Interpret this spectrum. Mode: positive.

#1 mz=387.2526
large (> 15 %) | 79.055 [C6H7+] 81.070 [C6H9+] 91.055 [C7H7+] 93.070 [C7H9+] 105.070 [C8H9+] 117.070 [C9H9+] 129.070 [C10H9+] 131.086 [C10H11+] 133.101 [C10H13+] 157.101 [C12H13+] 159.081 [C11H11O+] 323.200 [C22H27O2+ (loss of C2H8O2)] 355.229 [C23H31O3+ (loss of CH4O)] 387.253 [C24H35O4+ precursor]
Call: The ion is C24H35O4+. (p = 1.00). Eluted at 640 s.

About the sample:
Study organism: Lingulodinium
MS platform: Q Exactive
Preparation in this study: PPL solid-phase extraction of seawater DOM and sea spray aerosol samples; untargeted LC-MS/MS on a Q Exactive in positive mode.
Material: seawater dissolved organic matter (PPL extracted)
Setting: coastal pier, red tide bloom
Method: positive mode
Data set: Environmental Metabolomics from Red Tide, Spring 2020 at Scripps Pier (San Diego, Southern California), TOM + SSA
